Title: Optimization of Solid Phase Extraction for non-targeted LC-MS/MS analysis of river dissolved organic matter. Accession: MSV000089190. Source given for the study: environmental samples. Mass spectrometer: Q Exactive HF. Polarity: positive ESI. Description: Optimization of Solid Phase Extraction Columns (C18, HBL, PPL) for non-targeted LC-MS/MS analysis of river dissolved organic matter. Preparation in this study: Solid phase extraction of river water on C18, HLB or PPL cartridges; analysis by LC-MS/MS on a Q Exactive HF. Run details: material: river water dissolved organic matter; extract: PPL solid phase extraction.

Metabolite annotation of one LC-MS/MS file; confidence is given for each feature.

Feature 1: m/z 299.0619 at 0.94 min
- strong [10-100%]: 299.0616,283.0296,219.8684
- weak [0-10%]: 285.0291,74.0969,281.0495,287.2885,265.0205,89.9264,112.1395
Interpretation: Not annotated.

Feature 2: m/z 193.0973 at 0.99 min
- strong [10-100%]: 193.0972 [C10H13N2O2+ (precursor)],86.0606 [C4H8NO+],96.0449 [C5H6NO+ loss of C5H7NO],108.0448 [C6H6NO+ loss of C4H7NO]
- weak [0-10%]: 98.0606 [C5H8NO+ loss of C5H5NO],162.0546 [C9H8NO2+ loss of CH5N],175.0154,126.0550 [C6H8NO2+ loss of C4H5N],55.0185 [C3H3O+],113.9637,175.0867 [C10H11N2O+ loss of H2O],151.0860 [C8H11N2O+ loss of C2H2O],118.8918,70.0658 [C4H8N+]
Interpretation: Ion formula C10H13N2O2+; adduct and structure open. Confidence 0.96.

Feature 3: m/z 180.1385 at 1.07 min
- strong [10-100%]: 91.0547 [C7H7+ loss of C4H11NO],180.1383 [C11H18NO+ (precursor)],88.0762 [C4H10NO+ loss of C7H8],72.0813 [C4H10N+]
- weak [0-10%]: 121.0511,162.0911,174.9849
Interpretation: Ion formula C11H18NO+; adduct and structure open. Confidence 1.00.

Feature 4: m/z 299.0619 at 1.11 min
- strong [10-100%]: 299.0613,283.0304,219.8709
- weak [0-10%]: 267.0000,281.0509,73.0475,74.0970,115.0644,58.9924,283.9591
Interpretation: No annotation.

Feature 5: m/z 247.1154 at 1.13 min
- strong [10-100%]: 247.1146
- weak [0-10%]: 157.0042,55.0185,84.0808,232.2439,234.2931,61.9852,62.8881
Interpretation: Unassigned.

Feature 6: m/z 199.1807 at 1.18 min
- strong [10-100%]: 74.0971 [C4H12N+],100.0762 [C5H10NO+ loss of C6H13N],199.1805 [C11H23N2O+ (precursor)],163.0867,121.0763,181.0969,171.0880,135.0921
- weak [0-10%]: 83.0862 [C6H11+],72.0450 [C3H6NO+],156.0640,69.0704 [C5H9+]
Interpretation: C11H23N2O+; most likely C11H22N2O as [M+H]+. No structure assigned. Class: Organic carbonic acids and derivatives. Confidence 0.94.
Candidates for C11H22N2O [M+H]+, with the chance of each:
  16% 3-cyclohexyl-1,1-diethylurea, CCN(CC)C(=O)NC1CCCCC1
  5% 3-(cyclopentylmethyl)-1,1-diethylurea, CCN(CC)C(=O)NCC1CCCC1
  79% something else

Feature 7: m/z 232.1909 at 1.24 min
- strong [10-100%]: 232.1910 [C12H26NO3+ (precursor)],88.0761 [C4H10NO+],150.1129 [C6H16NO3+ loss of C6H10],214.1809 [C12H24NO2+ loss of H2O],74.0969 [C4H12N+]
- weak [0-10%]: 174.1278,85.0290 [C4H5O2+],70.0657 [C4H8N+],170.1541 [C10H20NO+ loss of C2H6O2],83.0861 [C6H11+],102.0917 [C5H12NO+],230.2578,225.1439
Interpretation: C12H26NO3+; most likely C12H25NO3 as [M+H]+. No structure assigned. Class: Organonitrogen compounds. Confidence 0.92.
Candidates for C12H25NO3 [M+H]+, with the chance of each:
  48% 2-[cyclohexyl-[2-(2-hydroxyethoxy)ethyl]amino]ethanol, OCCOCCN(CCO)C1CCCCC1
  52% something else

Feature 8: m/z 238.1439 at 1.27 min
- strong [10-100%]: 91.0547 [C7H7+],238.1440 [C13H20NO3+ (precursor)],193.0976,146.0812 [C6H12NO3+ loss of C7H8]
- weak [0-10%]: 130.0864 [C6H12NO2+],88.0758 [C4H10NO+],137.0593 [C8H9O2+],164.0712 [C9H10NO2+ loss of C4H10O],69.1002,78.9172
Interpretation: Ion formula C13H20NO3+; adduct and structure open. Confidence 0.99.

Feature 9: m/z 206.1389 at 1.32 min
- strong [10-100%]: 76.0763 [C3H10NO+],206.1380 [C9H20NO4+ (precursor)],188.1276 [C9H18NO3+ loss of H2O],102.0553 [C4H8NO2+ from *C(=O)NCCCO],116.0528,74.0240 [C2H4NO2+],58.0657 [C3H8N+]
- weak [0-10%]: 81.0340,103.0755 [C5H11O2+ from *C(O)C(C)(C)CO],170.1173 [C9H16NO2+ loss of 2 H2O],85.0654 [C5H9O+],95.0492 [C6H7O+],56.0501,188.1094,69.0702 [C5H9+]
Interpretation: Neutral formula C9H19NO4 ([M+H]+); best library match Dexpanthenol, SMILES CC(C)(CO)C(O)C(=O)NCCCO.

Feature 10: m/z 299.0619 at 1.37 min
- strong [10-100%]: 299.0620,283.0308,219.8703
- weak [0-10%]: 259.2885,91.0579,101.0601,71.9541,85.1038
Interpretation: Unassigned.

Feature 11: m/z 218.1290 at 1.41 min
- strong [10-100%]: 56.0502 [C3H6N+],194.9418,212.9510,166.9458,97.0765 [C5H9N2+]
- weak [0-10%]: 184.9563,91.0544 [C7H7+],114.1279,159.0912 [C10H11N2+ loss of C2H5NO],58.0657 [C3H8N+]
Interpretation: [M+H]+ of C12H15N3O: Noramidopyrine, CNc1c(C)n(C)n(-c2ccccc2)c1=O. Class: Azoles. Confidence 0.90.
Candidates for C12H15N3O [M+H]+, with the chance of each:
  90% Noramidopyrine, CNc1c(C)n(C)n(-c2ccccc2)c1=O
  10% something else

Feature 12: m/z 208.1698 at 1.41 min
- strong [10-100%]: 91.0547 [C7H7+],208.1693 [C13H22NO+ (precursor)],116.1074 [C6H14NO+ loss of C7H8]
- weak [0-10%]: 100.1124 [C6H14N+],136.1117 [C9H14N+ loss of C4H8O],149.0597,190.0860,203.9368,58.0659 [C3H8N+]
Interpretation: Ion formula C13H22NO+; adduct and structure open. Class: Benzene and substituted derivatives. Confidence 1.00.
Candidates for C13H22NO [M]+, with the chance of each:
  14% C[N+](C)(CCCCO)Cc1ccccc1 (in silico)
  8% CCC(O)C[N+](C)(C)Cc1ccccc1 (in silico)
  78% something else

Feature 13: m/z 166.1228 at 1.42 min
- strong [10-100%]: 148.1121 [C10H14N+ loss of H2O],148.0757,117.0702 [C9H9+ loss of CH7NO]
- weak [0-10%]: 133.0887,142.9671,166.1223 [C10H16NO+ (precursor)],120.0808 [C8H10N+ loss of C2H6O]
Interpretation: Ion formula C10H16NO+; adduct and structure open. Confidence 1.00.

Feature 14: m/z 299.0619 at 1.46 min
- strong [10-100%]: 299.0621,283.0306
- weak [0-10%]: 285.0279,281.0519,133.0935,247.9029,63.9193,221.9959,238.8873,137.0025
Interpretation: Unassigned.

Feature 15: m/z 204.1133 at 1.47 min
- strong [10-100%]: 56.0502 [C3H6N+],204.1152 [C11H14N3O+ (precursor)],83.0609 [C4H7N2+],94.0656 [C6H8N+],159.0918 [C10H11N2+ loss of CH3NO],85.0766 [C4H9N2+]
- weak [0-10%]: 187.0865 [C11H11N2O+ loss of NH3],146.0601 [C9H8NO+ loss of C2H6N2],111.0557 [C5H7N2O+ loss of C6H7N]
Interpretation: Neutral formula C11H13N3O ([M+H]+); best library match 4-Aminoantipyrine, SMILES Cc1c(N)c(=O)n(-c2ccccc2)n1C. Belongs to Azoles.

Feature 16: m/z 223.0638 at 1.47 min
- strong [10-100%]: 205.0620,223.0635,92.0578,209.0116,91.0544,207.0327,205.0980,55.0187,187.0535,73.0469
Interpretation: Not annotated.

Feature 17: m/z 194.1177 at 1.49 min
- strong [10-100%]: 91.0547 [C7H7+],194.1177 [C11H16NO2+ (precursor)],102.0554 [C4H8NO2+ loss of C7H8]
- weak [0-10%]: 135.0441 [C8H7O2+ loss of C3H9N]
Interpretation: Ion formula C11H16NO2+; adduct and structure open. Confidence 0.99.

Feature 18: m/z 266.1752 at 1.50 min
- strong [10-100%]: 91.0547 [C7H7+],266.1752 [C15H24NO3+ (precursor)],71.0498 [C4H7O+],174.1127 [C8H16NO3+ loss of C7H8]
- weak [0-10%]: 218.2631,136.1120 [C9H14N+],131.0703 [C6H11O3+],58.0657 [C3H8N+],156.1018 [C8H14NO2+]
Interpretation: Ion formula C15H24NO3+; adduct and structure open. Confidence 1.00.
Candidates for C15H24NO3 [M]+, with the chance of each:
  17% C[N+](C)(CCCC(O)CC(=O)O)Cc1ccccc1 (in silico)
  83% something else

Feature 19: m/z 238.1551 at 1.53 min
- strong [10-100%]: 88.0762 [C4H10NO+],70.0657 [C4H8N+]
- weak [0-10%]: 74.0970 [C4H12N+]
Interpretation: Ion formula C12H20N3O2+; adduct and structure open. Confidence 0.96.

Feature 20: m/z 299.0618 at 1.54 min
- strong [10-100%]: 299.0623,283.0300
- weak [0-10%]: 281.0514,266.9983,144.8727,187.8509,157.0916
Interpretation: No confident match or formula.
